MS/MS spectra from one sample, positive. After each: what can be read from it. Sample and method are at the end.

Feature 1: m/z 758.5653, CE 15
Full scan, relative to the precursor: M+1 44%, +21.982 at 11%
125.0000	8 [C2H6O4P+]
147.0657	4 [C6H11O4+]
184.0734	100 [C5H15NO4P+]
185.0775	6
207.0328	4
221.0839	5
281.0504	17
282.0505	5
341.0163	8
758.5649	15 [precursor]
Assignment: Lipid: PC 34:2 (C42H80NO8P, [M+H]+). Sum composition; the individual chains are not resolved. RT = 5.2 min

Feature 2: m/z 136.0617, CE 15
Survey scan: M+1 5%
108.0458	7
109.0504	18 [C4H5N4+ (loss of HCN)]
119.0300	22
119.0359	74 [C5H3N4+ (loss of NH3)]
120.0423	5
122.0237	4
136.0621	100 [precursor]
Assignment: Composition C5H6N5+; not identified further. Class: Imidazopyrimidines. RT = 2.4 min

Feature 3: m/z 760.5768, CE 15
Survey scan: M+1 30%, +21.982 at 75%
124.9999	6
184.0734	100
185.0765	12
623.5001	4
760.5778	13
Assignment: No confident match or formula. RT = 1.9 min

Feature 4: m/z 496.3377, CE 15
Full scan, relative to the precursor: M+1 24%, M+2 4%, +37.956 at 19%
104.1071	18 [C5H14NO+]
124.9998	15 [C2H6O4P+]
166.0631	4
184.0733	100 [C5H15NO4P+]
185.0763	5
313.2732	3
478.3267	6
496.3372	15 [precursor]
Assignment: Level 3: LPC 16:0 | C24H50NO7P | [M+H]+. RT = 3.5 min

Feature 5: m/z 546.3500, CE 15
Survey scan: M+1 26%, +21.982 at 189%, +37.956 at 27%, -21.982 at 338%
104.1073	33 [C5H14NO+]
124.9996	18
184.0734	100
185.0761	11
341.3011	11
486.2714	10
487.2742	64
488.2801	15
505.2293	11
546.3496	19 [precursor]
Assignment: Composition C26H54NNaO7P+; not identified further. Class: Glycerophospholipids. Another ion of the same compound would help confirm this. RT = 4.6 min

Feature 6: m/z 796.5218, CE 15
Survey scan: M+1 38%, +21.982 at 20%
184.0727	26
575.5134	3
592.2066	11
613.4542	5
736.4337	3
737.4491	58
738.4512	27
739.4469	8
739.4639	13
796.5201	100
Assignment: No annotation. RT = 2.5 min

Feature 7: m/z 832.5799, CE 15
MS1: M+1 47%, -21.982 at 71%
124.9997	6 [C2H6O4P+]
184.0732	100 [C5H15NO4P+]
185.0762	7
221.0838	8
266.9982	5
281.0501	11
341.0158	4
355.0680	13
356.0692	5
832.5818	17 [precursor]
Assignment: Level 3: PC 40:7 | C48H82NO8P | [M+H]+. Only the total of carbons and double bonds is known. RT = 2.4 min

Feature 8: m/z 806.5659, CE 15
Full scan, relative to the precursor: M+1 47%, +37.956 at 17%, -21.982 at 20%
124.9999	6 [C2H6O4P+]
184.0732	100 [C5H15NO4P+]
185.0765	5
806.5651	17 [precursor]
Assignment: Likely formula C46H80NO8P ([M+H]+, ion C46H81NO8P+). Class: Glycerophospholipids. RT = 2.6 min

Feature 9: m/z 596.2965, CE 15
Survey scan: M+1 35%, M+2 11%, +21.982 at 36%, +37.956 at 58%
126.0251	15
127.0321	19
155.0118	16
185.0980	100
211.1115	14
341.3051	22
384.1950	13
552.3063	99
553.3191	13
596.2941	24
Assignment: No annotation. RT = 5.6 min

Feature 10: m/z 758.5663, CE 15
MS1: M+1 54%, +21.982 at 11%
124.9999	5 [C2H6O4P+]
184.0735	100 [C5H15NO4P+]
185.0766	5
758.5659	18 [precursor]
Assignment: Lipid PC 34:2 (C42H80NO8P, [M+H]+); chains and positions are not fixed. RT = 1.8 min

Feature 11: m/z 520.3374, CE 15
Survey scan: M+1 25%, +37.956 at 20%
104.1070	18 [C5H14NO+]
124.9998	14 [C2H6O4P+]
166.0626	4
184.0732	100 [C5H15NO4P+]
185.0763	4
502.3269	3
520.3380	9 [precursor]
Assignment: Fragments are those of a lysophosphatidylcholine. Mass fits LPC 18:2, C26H50NO7P, as [M+H]+. RT = 3.5 min

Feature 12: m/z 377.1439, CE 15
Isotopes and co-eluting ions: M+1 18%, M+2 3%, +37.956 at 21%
145.0763	5
170.0707	10
172.0871	47 [C10H10N3+]
173.0900	8
198.0659	37 [C11H8N3O+]
199.0702	3
200.0813	6 [C11H10N3O+]
243.0876	100 [C12H11N4O2+]
244.0901	12
377.1435	24 [precursor]
Assignment: Level 3: C17H20N4O6 | [M+H]+ | Riboflavin or isomer | Cc1cc2nc3c(=O)[nH]c(=O)nc-3n(CC(O)C(O)C(O)CO)c2cc1C. Class: Organoheterocyclic compounds / Pteridines and derivatives. RT = 5.3 min

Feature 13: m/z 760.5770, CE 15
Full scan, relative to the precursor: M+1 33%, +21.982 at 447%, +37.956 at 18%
125.0001	7 [C2H6O4P+]
184.0732	100 [C5H15NO4P+]
185.0763	11
760.5746	11
Assignment: Likely formula C42H82NO8P ([M+H]+, ion C42H83NO8P+). Class: Glycerophospholipids. RT = 2.7 min

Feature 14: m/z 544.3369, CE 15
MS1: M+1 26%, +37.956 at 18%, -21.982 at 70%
104.1070	21 [C5H14NO+]
124.9997	15 [C2H6O4P+]
166.0624	4 [C5H13NO3P+]
184.0731	100 [C5H15NO4P+]
185.0761	5
487.2769	6
526.3264	6
544.3370	17 [precursor]
Assignment: Level 3: LPC 20:4 | C28H50NO7P | [M+H]+. RT = 3.3 min

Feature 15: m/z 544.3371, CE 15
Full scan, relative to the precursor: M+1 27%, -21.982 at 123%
104.1071	24 [C5H14NO+]
124.9995	17 [C2H6O4P+]
166.0631	4
184.0730	100 [C5H15NO4P+]
185.0770	5
485.2628	3
526.3255	7
544.3364	18 [precursor]
Assignment: Lipid LPC 20:4 (C28H50NO7P, [M+H]+); chains and positions are not fixed. RT = 1.9 min

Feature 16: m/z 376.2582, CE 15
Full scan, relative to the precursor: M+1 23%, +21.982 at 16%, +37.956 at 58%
125.0711	4 [C6H9N2O+]
126.0547	5 [C6H8NO2+]
209.1271	11
218.1261	4
275.1746	11 [C16H23N2O2+]
292.2016	11 [C16H26N3O2+ (loss of C5H8O)]
293.1849	15 [C16H25N2O3+ (loss of C5H9N)]
302.1852	29 [C17H24N3O2+ (loss of C4H10O)]
303.1862	4
376.2578	100 [precursor]
Assignment: Likely formula C21H33N3O3 ([M+H]+, ion C21H34N3O3+). Class: Benzene and substituted derivatives. RT = 1.4 min.
Possible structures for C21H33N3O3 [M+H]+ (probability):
- 61% CC(C)(C)C(=O)Nc1cc(NC(=O)C(C)(C)C)cc(NC(=O)C(C)(C)C)c1
- 39% something else

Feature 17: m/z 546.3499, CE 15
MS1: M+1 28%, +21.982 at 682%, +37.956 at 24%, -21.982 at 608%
104.1072	26 [C5H14NO+]
105.1104	4
124.9996	16
166.0618	4
184.0733	100
185.0757	15
487.2769	18
488.2820	6
528.3375	4
546.3506	18 [precursor]
Assignment: Composition C26H54NNaO7P+; not identified further. Class: Glycerophospholipids. RT = 3.3 min

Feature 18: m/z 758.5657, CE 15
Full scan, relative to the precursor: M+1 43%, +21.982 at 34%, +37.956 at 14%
124.9998	7 [C2H6O4P+]
184.0733	100 [C5H15NO4P+]
185.0763	5
758.5667	13 [precursor]
Assignment: PC 34:2, C42H80NO8P, [M+H]+; phosphatidylcholine by its class-specific fragments. RT = 2.7 min

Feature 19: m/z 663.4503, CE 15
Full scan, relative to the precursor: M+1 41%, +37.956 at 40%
327.0772	44 [C18H16O4P+]
383.1390	49
439.2018	69 [C26H32O4P+]
440.2045	16
495.2635	100
496.2671	31
551.3260	37
552.3292	12
607.3890	24 [C38H56O4P+ (loss of C4H8)]
663.4508	12 [precursor]
Assignment: [M+H]+, C42H63O4P, CC(C)(C)c1ccc(OP(=O)(Oc2ccc(C(C)(C)C)cc2C(C)(C)C)Oc2ccc(C(C)(C)C)cc2C(C)(C)C)c(C(C)(C)C)c1, Tris(2,4-di-tert-butylphenyl)phosphate [level 2]. Compound class: Organic phosphoric acids and derivatives. RT = 1.2 min

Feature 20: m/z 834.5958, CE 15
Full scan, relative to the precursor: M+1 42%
124.9999	6 [C2H6O4P+]
184.0734	100 [C5H15NO4P+]
185.0767	8
834.5957	16 [precursor]
Assignment: Lipid PC 40:6 (C48H84NO8P, [M+H]+); chains and positions are not fixed. RT = 1.7 min

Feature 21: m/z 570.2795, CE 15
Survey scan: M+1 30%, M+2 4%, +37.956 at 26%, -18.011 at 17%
105.0683	13
105.0718	20
117.0696	15 [C9H9+]
119.0862	16 [C9H11+]
129.0699	27 [C10H9+]
131.0855	28 [C10H11+]
143.0847	18 [C11H11+]
145.1026	13
385.2720	100
386.2761	22
Assignment: Tentative: LPS 22:6 (C28H44NO9P, [M+H]+). Compound class: lysophosphatidylserine. RT = 6.2 min

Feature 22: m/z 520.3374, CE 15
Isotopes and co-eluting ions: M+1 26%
104.1069	15 [C5H14NO+]
124.9998	12 [C2H6O4P+]
184.0733	100 [C5H15NO4P+]
185.0763	3
502.3264	3
520.3370	8 [precursor]
Assignment: Level 3: LPC 18:2 | C26H50NO7P | [M+H]+. Double-bond position and branching are not determined. RT = 1.9 min

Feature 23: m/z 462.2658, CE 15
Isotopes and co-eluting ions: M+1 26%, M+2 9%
126.0220	83 [C2H8NO3S+]
157.1012	41 [C12H13+]
159.1166	32 [C12H15+]
185.1322	34 [C14H17+]
199.1480	38 [C15H19+]
209.1324	64 [C16H17+]
227.1427	38 [C16H19O+]
319.2412	70 [C24H31+]
337.2515	100 [C24H33O+]
462.2647	95 [precursor]
Assignment: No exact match. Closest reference: Taurodeoxycholic acid, CC(CCC(=O)NCCS(=O)(=O)O)C1CCC2C3CCC4CC(O)CCC4(C)C3CC(O)C12C ([M+H-2H2O]+ 464.2829), shifted by -2.0157 (-H2). (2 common, 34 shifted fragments) That gives C26H40NO4S+. The scaffold is a hypothesis. RT = 2.8 min

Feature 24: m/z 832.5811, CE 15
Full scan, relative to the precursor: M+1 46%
124.9999	6 [C2H6O4P+]
184.0735	100 [C5H15NO4P+]
185.0763	5
832.5818	13 [precursor]
Assignment: Likely formula C48H82NO8P ([M+H]+, ion C48H83NO8P+). Class: Glycerophospholipids. RT = 1.7 min

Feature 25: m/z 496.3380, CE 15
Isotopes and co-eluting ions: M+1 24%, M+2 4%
104.1072	15 [C5H14NO+]
125.0000	15 [C2H6O4P+]
166.0627	3
184.0734	100 [C5H15NO4P+]
185.0764	5
478.3272	5 [C24H49NO6P+ (loss of H2O)]
496.3379	10 [precursor]
Assignment: Lipid: LPC 16:0 (C24H50NO7P, [M+H]+). Branching and the place of the chain on the backbone are not determined. RT = 1.9 min

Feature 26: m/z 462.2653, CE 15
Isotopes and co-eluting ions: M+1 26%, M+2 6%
126.0219	81 [C2H8NO3S+]
157.1011	39 [C12H13+]
159.1166	31 [C12H15+]
185.1325	29 [C14H17+]
199.1478	32 [C15H19+]
209.1321	57 [C16H17+]
227.1423	36 [C16H19O+]
319.2410	60 [C24H31+]
337.2515	100 [C24H33O+]
462.2646	86 [precursor]
Assignment: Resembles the [M+H-2H2O]+ spectrum of Taurodeoxycholic acid (CC(CCC(=O)NCCS(=O)(=O)O)C1CCC2C3CCC4CC(O)CCC4(C)C3CC(O)C12C, m/z 464.2829); the precursor differs by -H2. 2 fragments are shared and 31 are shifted. That gives C26H40NO4S+. The formula is firmer than the structure. RT = 4.2 min

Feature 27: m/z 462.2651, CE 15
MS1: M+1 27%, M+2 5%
126.0218	100 [C2H8NO3S+]
157.1012	76 [C12H13+]
159.1178	41
171.1170	46 [C13H15+]
199.1481	41 [C15H19+]
209.1325	85 [C16H17+]
227.1418	48
319.2389	55
337.2537	87 [C24H33O+]
462.2649	91 [precursor]
Assignment: Best ion formula, uncertain: C26H40NO4S+. RT = 6.6 min

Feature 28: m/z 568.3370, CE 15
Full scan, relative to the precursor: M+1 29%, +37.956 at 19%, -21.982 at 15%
104.1069	17 [C5H14NO+]
124.9999	15 [C2H6O4P+]
166.0628	4 [C5H13NO3P+]
184.0732	100 [C5H15NO4P+]
185.0763	5
550.3239	6
568.3372	21 [precursor]
Assignment: Level 3: LPC 22:6 | C30H50NO7P | [M+H]+. The chain is known only by its carbons and double bonds. RT = 3.3 min

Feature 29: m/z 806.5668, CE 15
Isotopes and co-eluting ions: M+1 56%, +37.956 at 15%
125.0001	7 [C2H6O4P+]
184.0737	100 [C5H15NO4P+]
184.1299	4
185.0765	6
806.5662	19 [precursor]
Assignment: Likely formula C46H80NO8P ([M+H]+, ion C46H81NO8P+). Class: Glycerophospholipids. RT = 1.8 min

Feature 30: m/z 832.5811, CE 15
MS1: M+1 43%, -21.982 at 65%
124.9998	9 [C2H6O4P+]
184.0730	100 [C5H15NO4P+]
185.0762	7
221.0832	8
266.9983	5
281.0509	12
341.0167	4
355.0686	14
356.0665	6
832.5793	18 [precursor]
Assignment: phosphatidylcholine; PC 40:7; C48H82NO8P; [M+H]+. RT = 2.8 min

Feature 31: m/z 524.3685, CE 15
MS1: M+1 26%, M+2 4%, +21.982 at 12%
104.1072	17 [C5H14NO+]
124.9998	13 [C2H6O4P+]
184.0732	100 [C5H15NO4P+]
185.0764	6
506.3580	8
524.3677	21 [precursor]
Assignment: Level 3: LPC 18:0 | C26H54NO7P | [M+H]+. RT = 1.9 min

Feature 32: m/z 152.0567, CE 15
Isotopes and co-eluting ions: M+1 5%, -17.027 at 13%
110.0348	22 [C4H4N3O+ (loss of CH2N2)]
135.0302	100 [C5H3N4O+ (loss of NH3)]
136.0330	6
152.0565	18 [precursor]
Assignment: Composition C5H6N5O+; not identified further. Class: Imidazopyrimidines. RT = 7.4 min

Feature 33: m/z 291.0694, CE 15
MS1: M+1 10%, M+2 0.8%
101.0223	4
159.0280	100 [C5H4N4NaO+]
160.0295	7
Assignment: C10H12N4O5, seen as [M+Na]+; assigned to Inosine, O=c1nc[nH]c2c1ncn2C1OC(CO)C(O)C1O. RT = 6.3 min.
Possible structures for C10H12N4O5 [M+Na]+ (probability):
- 94% Inosine, O=c1nc[nH]c2c1ncn2C1OC(CO)C(O)C1O
- 6% something else

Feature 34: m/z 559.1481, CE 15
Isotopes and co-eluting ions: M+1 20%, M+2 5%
159.0277	100 [C5H4N4NaO+]
160.0309	4
291.0697	56
292.0713	7
Assignment: Composition C20H24N8NaO10+; not identified further. Class: Purine nucleosides. RT = 6.3 min

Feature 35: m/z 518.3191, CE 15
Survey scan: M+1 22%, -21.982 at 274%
104.1070	30 [C5H14NO+]
124.9996	16
146.9812	4 [C2H5NaO4P+]
166.0625	3
184.0733	100
313.2737	15 [C19H37O3+]
459.2464	69 [C21H41NaO7P+ (loss of C3H9N)]
460.2495	15
502.3263	5
518.3177	10 [precursor]
Assignment: Composition C24H50NNaO7P+; not identified further. Class: Glycerophospholipids. RT = 4.0 min

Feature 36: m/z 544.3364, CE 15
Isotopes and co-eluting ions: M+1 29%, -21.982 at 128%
104.1068	22 [C5H14NO+]
124.9999	11 [C2H6O4P+]
166.0616	3
184.0733	100 [C5H15NO4P+]
185.0766	6
526.3220	4
526.3354	3
544.3368	16 [precursor]
Assignment: Lipid LPC 20:4 (C28H50NO7P, [M+H]+); chains and positions are not fixed. RT = 5.0 min

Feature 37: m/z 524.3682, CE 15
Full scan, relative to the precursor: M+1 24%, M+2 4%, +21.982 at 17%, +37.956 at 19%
104.1069	19 [C5H14NO+]
124.9999	15 [C2H6O4P+]
166.0628	4
184.0733	100 [C5H15NO4P+]
185.0767	6
506.3573	7
524.3682	18 [precursor]
Assignment: lysophosphatidylcholine; LPC 18:0; C26H54NO7P; [M+H]+. RT = 3.3 min

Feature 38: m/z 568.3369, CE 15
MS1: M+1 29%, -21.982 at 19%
104.1070	19 [C5H14NO+]
124.9998	13 [C2H6O4P+]
184.0731	100 [C5H15NO4P+]
185.0768	6
550.3262	7
568.3358	27 [precursor]
Assignment: Level 3: LPC 22:6 | C30H50NO7P | [M+H]+. RT = 1.9 min

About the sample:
Mass spectrometer: Waters SYNAPT G2-S
